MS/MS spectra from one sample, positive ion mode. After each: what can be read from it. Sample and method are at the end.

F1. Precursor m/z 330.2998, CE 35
256.263|100 [C16H34NO+ loss of C3H6O2]; 101.060|88 [C5H9O2+];
212.237|49 [C14H30N+]; 274.274|47 [C16H36NO2+ loss of C3H4O];
231.251|31; 88.076|22 [C4H10NO+];
57.071|16; 230.248|16 [C14H32NO+];
106.087|14 [C4H12NO2+]; 330.300|14 [C19H40NO3+ (precursor)];
268.299|14 [C18H38N+ loss of CH2O3]; 70.066|14 [C4H8N+];
102.092|11 [C5H12NO+]; 116.053|11;
257.267|10; 84.081|9 [C5H10N+];
268.263|9 [C17H34NO+ loss of C2H6O2]; 72.082|8 [C4H10N+];
213.241|7; 71.086|7 [C5H11+];
88.022|5; 269.266|5;
87.045|5 [C4H7O2+]; 85.029|5 [C4H5O2+];
232.254|5; 112.112|5 [C7H14N+];
270.278|4 [C17H36NO+ loss of C2H4O2]; 58.066|4 [C3H8N+];
203.155|4; 57.034|4 [C3H5O+];
85.102|4; 288.109|4;
86.097|4; 197.035|4;
275.278|3; 312.325|3
-> Ion formula C19H40NO3+; adduct and structure open. Retention time: 46 s.

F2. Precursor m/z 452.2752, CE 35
221.056|100; 57.071|91;
86.097|83; 239.066|82;
311.258|63 [C19H35O3+]; 175.050|56;
89.060|36 [C4H9O2+]; 81.071|33 [C6H9+];
69.071|33 [C5H9+]; 155.070|32 [C8H11O3+];
83.086|28 [C6H11+]; 95.086|26 [C7H11+];
152.034|26 [C7H6NO3+]; 193.061|21;
177.066|21; 135.117|21 [C10H15+];
121.102|20 [C9H13+]; 203.045|20;
256.263|19 [C16H34NO+]; 97.102|19 [C7H13+];
249.050|19; 163.133|18 [C8H19O3+];
57.034|16; 178.050|16 [C9H8NO3+];
67.055|15 [C5H7+]; 267.061|15;
231.040|15; 109.102|13 [C8H13+];
145.122|13 [C8H17O2+]; 205.061|13;
259.145|13 [C13H24O3P+]; 148.039|12 [C8H6NO2+];
55.055|11; 107.086|11 [C8H11+];
305.149|11; 93.070|11 [C7H9+]
-> lysophosphatidylethanolamine; LPE 16:1; C21H42NO7P; [M+H]+. Retention time: 48 s.

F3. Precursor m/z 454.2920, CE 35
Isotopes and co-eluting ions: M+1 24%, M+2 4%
313.274|100 [C19H37O3+]; 57.071|21;
62.061|20; 71.086|17 [C5H11+];
85.102|14 [C6H13+]; 282.279|14 [C18H36NO+];
95.086|12 [C7H11+]; 314.277|10;
109.102|8 [C8H13+]; 155.011|8 [C3H8O5P+];
81.071|8 [C6H9+]; 83.086|6 [C6H11+];
69.071|5 [C5H9+]; 97.102|5 [C7H13+];
123.117|4; 57.034|3;
67.055|3; 257.248|3;
239.236|3; 98.985|3;
85.029|2
-> Fragments are those of a lysophosphatidylethanolamine. Mass fits LPE 16:0, C21H44NO7P, as [M+H]+. Retention time: 66 s.

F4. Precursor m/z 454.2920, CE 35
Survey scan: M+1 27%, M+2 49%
85.029|100 [C4H5O2+]; 313.274|61 [C19H37O3+];
57.071|16; 62.061|14;
71.086|12 [C5H11+]; 60.082|11;
282.279|9 [C18H36NO+]; 85.102|9 [C6H13+];
95.086|8 [C7H11+]; 83.086|7 [C6H11+];
314.277|7; 155.010|6 [C3H8O5P+];
109.101|6 [C8H13+]; 81.071|6 [C6H9+];
97.102|5 [C7H13+]; 69.071|4;
57.034|4; 123.117|3;
67.055|3; 89.060|3;
144.102|2
-> Level 3: LPE 16:0 | C21H44NO7P | [M+H]+. The spectrum gives chain length, not branching or attachment site. Retention time: 81 s.

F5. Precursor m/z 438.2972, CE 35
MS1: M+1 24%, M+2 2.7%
266.284|100 [C18H36N+]; 284.295|29 [C18H38NO+];
267.288|10; 84.081|9 [C5H10N+];
155.011|6 [C3H8O5P+]; 364.262|3 [C18H39NO4P+ loss of C3H6O2];
83.086|3 [C6H11+]; 89.060|3;
69.071|2; 57.071|2;
98.985|2 [H4O4P+]
-> LPE O-16:1, C21H44NO6P, [M+H]+ (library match). Double-bond position and branching are not determined. Class: ether lysophosphatidylethanolamine. Retention time: 83 s.

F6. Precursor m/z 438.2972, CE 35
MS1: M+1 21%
266.284|100 [C18H36N+]; 284.295|28 [C18H38NO+];
267.288|9; 84.082|9 [C5H10N+];
155.010|8 [C3H8O5P+]; 364.262|4 [C18H39NO4P+ loss of C3H6O2];
89.060|3; 57.071|3;
95.086|3 [C7H11+]; 97.102|3 [C7H13+];
81.071|3 [C6H9+]; 285.299|3;
69.071|3; 83.086|2 [C6H11+];
98.985|2 [H4O4P+]
-> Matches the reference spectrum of LPE O-16:1: C21H44NO6P, ion [M+H]+. Double-bond position and branching are not determined. Class: ether lysophosphatidylethanolamine. Retention time: 98 s.

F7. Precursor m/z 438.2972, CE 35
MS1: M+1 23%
266.284|100 [C18H36N+]; 284.295|28 [C18H38NO+];
154.122|13 [C9H16NO+]; 113.000|13 [CH6O4P+];
57.071|10; 155.010|10 [C3H8O5P+];
84.082|10 [C5H10N+]; 267.288|9;
71.086|8; 89.060|7;
81.071|6 [C6H9+]; 95.086|6 [C7H11+];
83.086|5 [C6H11+]; 85.102|5 [C6H13+];
109.102|5 [C8H13+]; 69.071|4 [C5H9+];
171.149|4; 75.045|4 [C3H7O2+];
97.102|4; 364.261|3;
169.026|3; 71.050|3;
123.117|3; 67.055|2;
133.086|2; 56.050|2;
98.985|2; 55.055|2;
57.034|2; 58.066|2
-> Ion formula C21H45NO6P+; adduct and structure open. Retention time: 112 s.

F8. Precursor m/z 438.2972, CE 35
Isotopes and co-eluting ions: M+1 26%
266.284|100 [C18H36N+]; 284.295|30 [C18H38NO+];
57.071|11; 84.081|11 [C5H10N+];
267.288|10; 89.060|10;
155.010|9 [C3H8O5P+]; 95.086|9 [C7H11+];
81.071|8 [C6H9+]; 71.086|8;
69.071|7; 83.086|6 [C6H11+];
71.050|6; 97.102|6 [C7H13+];
154.123|5; 85.102|5 [C6H13+];
113.000|5; 70.066|5 [C4H8N+];
109.102|5 [C8H13+]; 133.086|4;
67.055|4; 364.261|4 [C18H39NO4P+ loss of C3H6O2];
285.299|3; 98.985|3 [H4O4P+];
58.066|3; 55.055|3;
99.045|3; 123.117|2;
184.074|2; 121.101|2;
86.097|2; 59.061|2
-> [M+H]+ of C21H44NO6P. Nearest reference: LPE O-16:1; the fit is partial. The chain is known only by its carbons and double bonds. Class: ether lysophosphatidylethanolamine. Retention time: 125 s.

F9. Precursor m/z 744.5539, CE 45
184.073|100 [C5H15NO4P+]; 86.097|55 [C5H12N+];
125.000|32 [C2H6O4P+]; 185.077|17;
60.082|11 [C3H10N+]; 87.100|9;
81.071|6 [C6H9+]; 95.086|6 [C7H11+];
67.055|5 [C5H7+]; 57.071|4 [C4H9+];
69.071|4 [C5H9+]; 186.078|4;
71.074|4; 93.070|3;
104.107|3; 83.086|3;
98.985|3; 71.086|3;
55.055|3; 109.101|3;
79.055|2; 126.003|2
-> Ion formula C41H79NO8P+; adduct and structure open. Class: Glycerophospholipids. Retention time: 304 s.

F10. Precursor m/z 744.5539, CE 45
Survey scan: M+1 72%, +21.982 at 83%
184.073|100 [C5H15NO4P+]; 86.097|47 [C5H12N+];
125.000|27 [C2H6O4P+]; 60.082|10 [C3H10N+];
185.077|3; 71.074|3;
104.107|3
-> Ion formula C41H79NO8P+; adduct and structure open. Class: Glycerophospholipids. Retention time: 317 s.

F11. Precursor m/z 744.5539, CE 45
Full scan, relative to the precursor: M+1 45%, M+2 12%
184.073|100 [C5H15NO4P+]; 86.097|50 [C5H12N+];
125.000|27 [C2H6O4P+]; 60.082|11 [C3H10N+];
104.107|3; 185.077|2;
71.074|2
-> Ion formula C41H79NO8P+; adduct and structure open. Class: Glycerophospholipids. Retention time: 330 s.

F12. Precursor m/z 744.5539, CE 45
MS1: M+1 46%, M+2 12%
184.073|100 [C5H15NO4P+]; 86.097|49 [C5H12N+];
125.000|29 [C2H6O4P+]; 60.082|10;
71.074|3; 104.108|2;
185.077|2
-> Ion formula C41H79NO8P+; adduct and structure open. Class: Glycerophospholipids. Retention time: 342 s.

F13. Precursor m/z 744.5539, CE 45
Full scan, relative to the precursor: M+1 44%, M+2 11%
184.073|100 [C5H15NO4P+]; 86.097|48 [C5H12N+];
125.000|28 [C2H6O4P+]; 60.082|11 [C3H10N+];
71.074|3; 104.107|3;
185.077|2
-> Ion formula C41H79NO8P+; adduct and structure open. Class: Glycerophospholipids. Retention time: 354 s.

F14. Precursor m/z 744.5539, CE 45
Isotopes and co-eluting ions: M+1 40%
184.073|100 [C5H15NO4P+]; 86.097|48 [C5H12N+];
125.000|28 [C2H6O4P+]; 60.082|11;
185.077|3; 71.074|3;
104.107|3
-> Ion formula C41H79NO8P+; adduct and structure open. Class: Glycerophospholipids. Retention time: 366 s.

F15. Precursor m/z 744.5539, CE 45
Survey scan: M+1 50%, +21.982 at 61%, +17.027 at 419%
184.073|100 [C5H15NO4P+]; 86.097|49 [C5H12N+];
125.000|27 [C2H6O4P+]; 60.082|11;
185.077|4; 104.107|3;
71.074|3
-> Ion formula C41H79NO8P+; adduct and structure open. Class: Glycerophospholipids. Retention time: 379 s.

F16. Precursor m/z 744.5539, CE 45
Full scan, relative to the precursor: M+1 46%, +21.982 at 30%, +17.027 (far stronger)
184.073|100 [C5H15NO4P+]; 86.097|47 [C5H12N+];
125.000|27 [C2H6O4P+]; 60.082|9 [C3H10N+];
185.077|4; 71.074|3;
104.107|3; 67.055|3;
81.071|2
-> Ion formula C41H79NO8P+; adduct and structure open. Class: Glycerophospholipids. Retention time: 391 s.

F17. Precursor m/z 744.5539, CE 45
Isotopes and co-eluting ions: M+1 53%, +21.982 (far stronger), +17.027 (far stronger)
184.073|100 [C5H15NO4P+]; 86.097|52 [C5H12N+];
125.000|29 [C2H6O4P+]; 60.082|10;
57.071|7; 81.071|7 [C6H9+];
95.086|7 [C7H11+]; 67.055|6 [C5H7+];
71.086|5 [C5H11+]; 185.077|4;
91.055|4 [C7H7+]; 71.074|3;
104.108|3; 79.055|3;
93.071|3; 69.071|3;
85.102|3; 55.055|3;
72.082|3; 105.070|2;
98.985|2; 109.102|2;
83.086|2
-> Ion formula C41H79NO8P+; adduct and structure open. Class: Glycerophospholipids. Retention time: 403 s.

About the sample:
Sample origin: Homo sapiens
Acquired on: Thermo LTQ XL
This injection: material: lung tissue; chromatography: Reversed phase; ACQUITY UPLC BEH C18 (50 x 2.1mm,1.7um)
Dataset: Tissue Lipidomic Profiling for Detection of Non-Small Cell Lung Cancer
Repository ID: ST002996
